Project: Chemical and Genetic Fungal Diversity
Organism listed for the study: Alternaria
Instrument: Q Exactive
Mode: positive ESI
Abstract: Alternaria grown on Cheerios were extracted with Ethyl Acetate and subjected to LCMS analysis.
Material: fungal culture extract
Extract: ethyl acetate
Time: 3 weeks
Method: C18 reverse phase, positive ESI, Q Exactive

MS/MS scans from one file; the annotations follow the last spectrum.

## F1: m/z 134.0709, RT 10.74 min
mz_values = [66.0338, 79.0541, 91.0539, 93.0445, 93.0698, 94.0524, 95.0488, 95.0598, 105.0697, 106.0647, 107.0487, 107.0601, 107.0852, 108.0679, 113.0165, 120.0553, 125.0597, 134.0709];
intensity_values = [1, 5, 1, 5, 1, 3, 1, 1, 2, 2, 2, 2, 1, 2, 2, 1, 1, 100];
assignment = ["C4H4N+ loss of C3H4N2", "C6H7+ loss of CHN3", "", "C5H5N2+ loss of C2H3N", "", "C5H6N2+•", "", "C5H7N2+ loss of C2HN", "", "", "", "C6H7N2+ loss of HCN", "", "C6H8N2+•", "", "C6H6N3+ loss of CH2", "", "C7H8N3+ (precursor)"]
## F2: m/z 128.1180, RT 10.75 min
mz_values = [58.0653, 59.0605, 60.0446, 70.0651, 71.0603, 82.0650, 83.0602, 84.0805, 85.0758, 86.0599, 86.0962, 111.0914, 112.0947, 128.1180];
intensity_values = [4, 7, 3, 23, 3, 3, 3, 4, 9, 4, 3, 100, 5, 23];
assignment = ["", "C2H7N2+ loss of C4H7N", "", "C4H8N+ loss of C2H6N2", "", "", "", "", "C4H9N2+ loss of C2H5N", "", "", "C6H11N2+ loss of NH3", "", "C6H14N3+ (precursor)"]
## F3: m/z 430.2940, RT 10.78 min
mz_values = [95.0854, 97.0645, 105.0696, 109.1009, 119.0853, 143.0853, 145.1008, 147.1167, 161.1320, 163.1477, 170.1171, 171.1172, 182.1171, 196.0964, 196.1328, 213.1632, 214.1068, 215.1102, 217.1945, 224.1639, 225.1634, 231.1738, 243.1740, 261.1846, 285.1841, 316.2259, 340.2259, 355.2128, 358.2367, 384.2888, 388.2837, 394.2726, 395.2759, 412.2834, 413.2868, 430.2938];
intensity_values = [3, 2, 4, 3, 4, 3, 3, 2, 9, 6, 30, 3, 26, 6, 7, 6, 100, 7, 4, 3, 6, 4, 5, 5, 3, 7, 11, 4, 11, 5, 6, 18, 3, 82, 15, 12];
assignment = ["C7H11+", "C6H9O+", "C8H9+", "C8H13+", "C9H11+", "C11H11+", "C11H13+", "C11H15+", "C12H17+", "C12H19+", "C9H16NO2+ from *c1c(O)c(C(C)CC)n(C)c1O", "C13H15+", "C10H16NO2+", "C10H14NO3+ from *C(=O)c1c(O)c(C(C)CC)n(C)c1O", "C11H18NO2+", "C16H21+", "C10H16NO4+", "", "C16H25+", "C13H22NO2+", "C17H21+", "C16H23O+ loss of C10H17NO3", "C17H23O+ loss of C9H17NO3", "C17H25O2+ from *C(=O)C1C2C(C)CC(C)CC2C=CC1C1(C)OC1C", "C19H25O2+ loss of C7H15NO2", "C20H30NO2+ loss of C6H10O2", "C22H30NO2+ loss of C4H10O2", "", "C22H32NO3+ from *C1C=CC2CC(C)CC(C)C2C1C(=O)c1c(O)c(C(C)CC)n(C)c1O", "C25H38NO2+ loss of CH2O2", "C24H38NO3+ loss of C2H2O", "C26H36NO2+ loss of 2 H2O", "", "C26H38NO3+ loss of H2O", "", "C26H40NO4+ (precursor)"]
## F4: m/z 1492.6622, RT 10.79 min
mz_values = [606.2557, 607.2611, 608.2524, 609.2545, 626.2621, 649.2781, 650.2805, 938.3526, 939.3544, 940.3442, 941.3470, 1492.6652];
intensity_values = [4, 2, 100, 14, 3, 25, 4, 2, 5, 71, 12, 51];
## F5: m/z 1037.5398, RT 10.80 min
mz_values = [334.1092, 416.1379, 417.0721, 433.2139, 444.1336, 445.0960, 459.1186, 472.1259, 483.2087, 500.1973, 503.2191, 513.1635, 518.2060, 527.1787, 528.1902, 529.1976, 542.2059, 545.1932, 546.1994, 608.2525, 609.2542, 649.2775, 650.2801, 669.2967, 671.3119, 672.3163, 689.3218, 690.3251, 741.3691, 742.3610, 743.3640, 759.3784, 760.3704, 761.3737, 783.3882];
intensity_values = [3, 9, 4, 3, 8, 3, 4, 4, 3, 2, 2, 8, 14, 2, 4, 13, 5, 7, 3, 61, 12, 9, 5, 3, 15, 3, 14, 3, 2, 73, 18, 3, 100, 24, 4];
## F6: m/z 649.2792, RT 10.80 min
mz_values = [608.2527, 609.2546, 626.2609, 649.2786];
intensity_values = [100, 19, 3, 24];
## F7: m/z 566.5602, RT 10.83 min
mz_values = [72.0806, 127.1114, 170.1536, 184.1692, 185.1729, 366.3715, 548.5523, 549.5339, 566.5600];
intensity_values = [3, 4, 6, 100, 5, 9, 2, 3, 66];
assignment = ["", "C8H15O+", "C10H20NO+", "C11H22NO+", "", "C24H48NO+", "", "", "C35H72N3O2+ (precursor)"]
## F8: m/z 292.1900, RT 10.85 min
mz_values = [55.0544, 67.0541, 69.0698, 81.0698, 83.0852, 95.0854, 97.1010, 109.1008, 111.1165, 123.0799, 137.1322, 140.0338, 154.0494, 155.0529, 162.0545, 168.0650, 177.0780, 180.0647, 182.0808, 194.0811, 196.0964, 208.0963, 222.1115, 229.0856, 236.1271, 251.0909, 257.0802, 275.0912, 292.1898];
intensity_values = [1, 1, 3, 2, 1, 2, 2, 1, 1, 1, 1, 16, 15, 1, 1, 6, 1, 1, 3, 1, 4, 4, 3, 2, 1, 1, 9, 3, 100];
assignment = ["C4H7+", "C5H7+", "C5H9+", "C6H9+", "C6H11+", "C7H11+ loss of C10H15NO3", "C7H13+ loss of C10H13NO3", "C8H13+ loss of C9H13NO3", "C8H15+ loss of C9H11NO3", "C8H11O+ loss of C9H15NO2", "C10H17+ loss of C7H9NO3", "C6H6NO3+ loss of C11H20", "C7H8NO3+ loss of C10H18", "", "C9H8NO2+ loss of C8H18O", "C8H10NO3+ loss of C9H16", "", "C9H10NO3+ loss of C8H16", "C9H12NO3+ loss of C8H14", "C10H12NO3+ loss of C7H14", "C10H14NO3+ loss of C7H12", "C11H14NO3+ loss of C6H12", "C12H16NO3+ loss of C5H10", "", "", "", "", "", "C17H26NO3+ (precursor)"]
## F9: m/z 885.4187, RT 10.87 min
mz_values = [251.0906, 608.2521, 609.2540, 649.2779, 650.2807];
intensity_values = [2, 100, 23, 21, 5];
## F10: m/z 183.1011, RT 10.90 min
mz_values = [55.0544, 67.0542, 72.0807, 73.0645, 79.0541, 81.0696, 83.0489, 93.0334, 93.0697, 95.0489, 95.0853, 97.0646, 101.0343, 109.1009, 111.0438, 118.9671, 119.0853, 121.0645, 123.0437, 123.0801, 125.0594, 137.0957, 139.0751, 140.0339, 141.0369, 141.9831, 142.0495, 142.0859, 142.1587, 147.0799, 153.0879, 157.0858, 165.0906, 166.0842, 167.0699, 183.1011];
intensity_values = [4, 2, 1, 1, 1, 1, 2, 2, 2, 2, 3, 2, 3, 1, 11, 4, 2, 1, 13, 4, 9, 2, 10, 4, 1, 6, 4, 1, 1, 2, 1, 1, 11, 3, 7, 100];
assignment = ["C4H7+ loss of C6H8O3", "C5H7+ loss of C5H8O3", "", "C4H9O+ loss of C6H6O2", "C6H7+ loss of C4H8O3", "C6H9+ loss of C4H6O3", "C5H7O+ loss of C5H8O2", "C6H5O+ loss of C4H10O2", "C7H9+ loss of C3H6O3", "C6H7O+ loss of C4H8O2", "C7H11+ loss of C3H4O3", "C6H9O+ loss of C4H6O2", "", "C8H13+ loss of C2H2O3", "C6H7O2+ loss of C4H8O", "", "C9H11+ loss of CH2O2 + H2O", "C8H9O+ loss of C2H6O2", "C7H7O2+ loss of C3H8O", "C8H11O+ loss of C2H4O2", "C7H9O2+ loss of C3H6O", "C9H13O+ loss of CH2O2", "C8H11O2+ loss of C2H4O", "", "", "", "", "", "", "C10H11O+ loss of 2 H2O", "", "C8H13O3+ loss of C2H2", "C10H13O2+ loss of H2O", "", "C9H11O3+ loss of CH4", "C10H15O3+ (precursor)"]
## F11: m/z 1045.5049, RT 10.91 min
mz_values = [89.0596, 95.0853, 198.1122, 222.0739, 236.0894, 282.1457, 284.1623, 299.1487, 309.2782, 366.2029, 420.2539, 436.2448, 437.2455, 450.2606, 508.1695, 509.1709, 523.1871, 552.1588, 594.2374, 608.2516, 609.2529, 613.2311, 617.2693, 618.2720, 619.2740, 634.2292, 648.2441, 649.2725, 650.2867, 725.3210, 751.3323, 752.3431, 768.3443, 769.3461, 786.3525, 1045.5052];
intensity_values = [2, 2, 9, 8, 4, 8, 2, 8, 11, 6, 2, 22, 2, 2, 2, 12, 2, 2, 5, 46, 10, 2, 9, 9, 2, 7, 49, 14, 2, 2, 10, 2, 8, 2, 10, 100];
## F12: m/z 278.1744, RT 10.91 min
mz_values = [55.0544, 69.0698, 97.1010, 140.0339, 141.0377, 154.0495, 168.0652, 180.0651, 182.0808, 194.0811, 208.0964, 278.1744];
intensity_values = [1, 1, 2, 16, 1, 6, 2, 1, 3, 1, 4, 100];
assignment = ["C4H7+", "C5H9+", "C7H13+ loss of C9H11NO3", "C6H6NO3+ loss of C10H18", "", "C7H8NO3+ loss of C9H16", "C8H10NO3+ loss of C8H14", "C9H10NO3+ loss of C7H14", "C9H12NO3+ loss of C7H12", "C10H12NO3+ loss of C6H12", "C11H14NO3+ loss of C5H10", "C16H24NO3+ (precursor)"]
## F13: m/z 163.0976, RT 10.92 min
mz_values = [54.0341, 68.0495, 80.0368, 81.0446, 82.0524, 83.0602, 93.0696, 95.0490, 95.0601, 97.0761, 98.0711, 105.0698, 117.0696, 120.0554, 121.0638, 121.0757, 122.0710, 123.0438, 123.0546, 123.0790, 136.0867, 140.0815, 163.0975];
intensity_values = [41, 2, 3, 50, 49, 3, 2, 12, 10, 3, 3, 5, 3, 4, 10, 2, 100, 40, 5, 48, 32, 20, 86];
assignment = ["C3H4N+ loss of C5H7N3", "", "", "C4H5N2+ loss of C4H6N2", "", "", "", "", "C5H7N2+ loss of C3H4N2", "", "", "", "", "", "", "", "C6H8N3+ loss of C2H3N", "", "", "C6H9N3+•", "C7H10N3+ loss of HCN", "", "C8H11N4+ (precursor)"]
## F14: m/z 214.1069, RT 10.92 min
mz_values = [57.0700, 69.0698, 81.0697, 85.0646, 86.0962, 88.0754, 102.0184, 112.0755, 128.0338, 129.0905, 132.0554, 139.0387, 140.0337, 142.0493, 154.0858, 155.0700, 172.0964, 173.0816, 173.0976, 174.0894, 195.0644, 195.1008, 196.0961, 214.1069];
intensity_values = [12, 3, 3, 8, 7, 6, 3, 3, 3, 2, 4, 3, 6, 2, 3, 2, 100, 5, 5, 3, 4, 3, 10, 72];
assignment = ["C4H9+ loss of C6H7NO4", "", "", "C5H9O+ loss of C5H7NO3", "C5H12N+ loss of C5H4O4", "C4H10NO+ loss of C6H6O3", "", "", "", "", "", "", "C6H6NO3+ loss of C4H10O", "", "", "", "C8H14NO3+ loss of C2H2O", "", "", "", "", "", "C10H14NO3+ loss of H2O", "C10H16NO4+ (precursor)"]
## F15: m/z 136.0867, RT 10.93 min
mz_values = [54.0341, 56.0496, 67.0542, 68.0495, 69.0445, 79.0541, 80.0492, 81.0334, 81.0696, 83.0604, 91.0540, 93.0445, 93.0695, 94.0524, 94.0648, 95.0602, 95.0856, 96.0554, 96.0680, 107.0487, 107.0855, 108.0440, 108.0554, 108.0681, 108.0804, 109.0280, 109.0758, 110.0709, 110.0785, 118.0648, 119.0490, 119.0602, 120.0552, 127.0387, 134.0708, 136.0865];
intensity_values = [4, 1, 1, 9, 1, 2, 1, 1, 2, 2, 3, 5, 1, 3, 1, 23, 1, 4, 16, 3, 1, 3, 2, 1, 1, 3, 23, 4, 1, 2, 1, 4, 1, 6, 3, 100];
assignment = ["C3H4N+ loss of C4H6N2", "", "C5H7+ loss of C2H3N3", "C4H6N+ loss of C3H4N2", "", "C6H7+ loss of CH3N3", "C5H6N+ loss of C2H4N2", "", "C6H9+ loss of CHN3", "C4H7N2+ loss of C3H3N", "", "C5H5N2+ loss of C2H5N", "", "C5H6N2+•", "C6H8N+ loss of CH2N2", "C5H7N2+ loss of C2H3N", "", "C4H6N3+ loss of C3H4", "", "", "", "", "C5H6N3+ loss of C2H4", "", "", "", "C6H9N2+ loss of HCN", "C5H8N3+ loss of C2H2", "", "", "", "C7H7N2+ loss of NH3", "C6H6N3+ loss of CH4", "", "", "C7H10N3+ (precursor)"]
## F16: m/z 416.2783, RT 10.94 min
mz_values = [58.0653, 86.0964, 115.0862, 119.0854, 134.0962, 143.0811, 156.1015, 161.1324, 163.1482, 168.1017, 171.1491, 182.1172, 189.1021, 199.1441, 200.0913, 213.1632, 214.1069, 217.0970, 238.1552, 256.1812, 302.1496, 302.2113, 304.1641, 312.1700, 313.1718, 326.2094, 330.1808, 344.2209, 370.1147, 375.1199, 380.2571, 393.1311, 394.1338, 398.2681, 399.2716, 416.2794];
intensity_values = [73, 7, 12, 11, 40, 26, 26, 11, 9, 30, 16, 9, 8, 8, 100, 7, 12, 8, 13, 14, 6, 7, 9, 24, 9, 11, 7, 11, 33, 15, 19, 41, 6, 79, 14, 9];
assignment = ["C3H8N+", "C5H12N+", "", "C9H11+", "C9H12N+", "", "C8H14NO2+", "C12H17+", "C12H19+", "C9H14NO2+", "", "C10H16NO2+", "", "", "C9H14NO4+", "C16H21+", "C10H16NO4+", "", "C14H22O3+•", "C18H24O+•", "", "C19H28NO2+ loss of C6H10O2", "", "", "", "", "", "C21H30NO3+ loss of C4H8O", "", "", "C25H34NO2+ loss of 2 H2O", "", "", "C25H36NO3+ loss of H2O", "", "C25H38NO4+ (precursor)"]
## F17: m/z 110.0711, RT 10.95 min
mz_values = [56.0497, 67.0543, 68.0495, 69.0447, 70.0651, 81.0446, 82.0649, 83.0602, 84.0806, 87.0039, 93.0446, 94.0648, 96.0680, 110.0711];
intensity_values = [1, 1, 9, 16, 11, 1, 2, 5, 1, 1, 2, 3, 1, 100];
assignment = ["C3H6N+ loss of C2H2N2", "", "C4H6N+ loss of CH2N2", "C3H5N2+ loss of C2H3N", "C4H8N+ loss of CN2", "C4H5N2+ loss of CH3N", "", "C4H7N2+ loss of HCN", "", "", "C5H5N2+ loss of NH3", "", "", "C5H8N3+ (precursor)"]
## F18: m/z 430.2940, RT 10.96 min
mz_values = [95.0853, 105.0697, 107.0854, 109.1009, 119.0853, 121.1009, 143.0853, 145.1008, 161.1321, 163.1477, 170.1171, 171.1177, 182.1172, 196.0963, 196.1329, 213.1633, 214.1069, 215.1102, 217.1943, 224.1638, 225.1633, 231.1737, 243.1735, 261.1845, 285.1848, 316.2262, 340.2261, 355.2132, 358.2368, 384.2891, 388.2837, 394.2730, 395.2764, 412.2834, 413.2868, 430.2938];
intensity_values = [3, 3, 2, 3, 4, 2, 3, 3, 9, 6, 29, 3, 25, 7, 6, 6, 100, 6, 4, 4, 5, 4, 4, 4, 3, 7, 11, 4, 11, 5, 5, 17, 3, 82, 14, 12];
assignment = ["C7H11+", "C8H9+", "C8H11+", "C8H13+", "C9H11+", "C9H13+", "C11H11+", "C11H13+", "C12H17+", "C12H19+", "C9H16NO2+ from *c1c(O)c(C(C)CC)n(C)c1O", "", "C10H16NO2+", "C10H14NO3+ from *C(=O)c1c(O)c(C(C)CC)n(C)c1O", "C11H18NO2+", "C16H21+", "C10H16NO4+", "", "C16H25+", "C13H22NO2+", "C17H21+", "C16H23O+ loss of C10H17NO3", "C17H23O+ loss of C9H17NO3", "C17H25O2+ from *C(=O)C1C2C(C)CC(C)CC2C=CC1C1(C)OC1C", "C19H25O2+ loss of C7H15NO2", "C20H30NO2+ loss of C6H10O2", "C22H30NO2+ loss of C4H10O2", "", "C22H32NO3+ from *C1C=CC2CC(C)CC(C)C2C1C(=O)c1c(O)c(C(C)CC)n(C)c1O", "C25H38NO2+ loss of CH2O2", "C24H38NO3+ loss of C2H2O", "C26H36NO2+ loss of 2 H2O", "", "C26H38NO3+ loss of H2O", "", "C26H40NO4+ (precursor)"]

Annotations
F1 (134.0709): Ion formula C7H8N3+; adduct and structure open.
F2 (128.1180): Ion formula C6H14N3+; adduct and structure open.
Structure candidates for C6H13N3 [M+H]+, most likely first: 2-(2-methyl-4,5-dihydroimidazol-1-yl)ethanamine, CC1=NCCN1CCN, p=10%; not listed, p=90%
F3 (430.2940): C26H39NO4, [M+H]+, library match (level 2). SMILES CCC(C)c1c(O)c(C(=O)C2C3C(C)CC(C)CC3C=CC2C2(C)OC2C)c(O)n1C
F4 (1492.6622): Unassigned.
F5 (1037.5398): Not annotated.
F6 (649.2792): No annotation.
F7 (566.5602): C35H72N3O2+; most likely C35H71N3O2 as [M+H]+. No structure assigned. Class: Fatty Acyls.
Structure candidates for C35H71N3O2 [M+H]+, most likely first: CCCCCCCCCCCCCCCCCCCC(=O)NCCCCNCCCNC(=O)CCCCCCC (in silico), p=14%; not listed, p=86%
F8 (292.1900): C17H26NO3+; most likely C17H25NO3 as [M+H]+. No structure assigned.
Structure candidates for C17H25NO3 [M+H]+, most likely first: Fusaricide, CCC1Oc2ccn(O)c(=O)c2C2C(C)CC(C)CC12C, p=22%; Chromenopyridin A, COn1ccc2c(c1=O)C1C(C)CC(C)CC1(C)C(C)O2, p=3%; CCC1CC(C)CC2(C)C(C)Oc3ccn(O)c(=O)c3C12 (in silico), p=3%; not listed, p=72%
F9 (885.4187): Not annotated.
F10 (183.1011): C10H15O3+; most likely C10H14O3 as [M+H]+. No structure assigned.
F11 (1045.5049): Unknown.
F12 (278.1744): Ion formula C16H24NO3+; adduct and structure open.
F13 (163.0976): Ion formula C8H11N4+; adduct and structure open.
F14 (214.1069): Ion formula C10H16NO4+; adduct and structure open.
F15 (136.0867): Ion formula C7H10N3+; adduct and structure open.
F16 (416.2783): C25H38NO4+; most likely C25H37NO4 as [M+H]+. No structure assigned.
Structure candidates for C25H37NO4 [M+H]+, most likely first: CC1CC(C)C2C(C=CC(C3(C)OC3C)C2C(=O)C2=C(O)C(C(C)C)N(C)C2=O)C1, p=26%; not listed, p=74%
F17 (110.0711): Ion formula C5H8N3+; adduct and structure open.
F18 (430.2940): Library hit: CCC(C)c1c(O)c(C(=O)C2C3C(C)CC(C)CC3C=CC2C2(C)OC2C)c(O)n1C; C26H39NO4; [M+H]+.
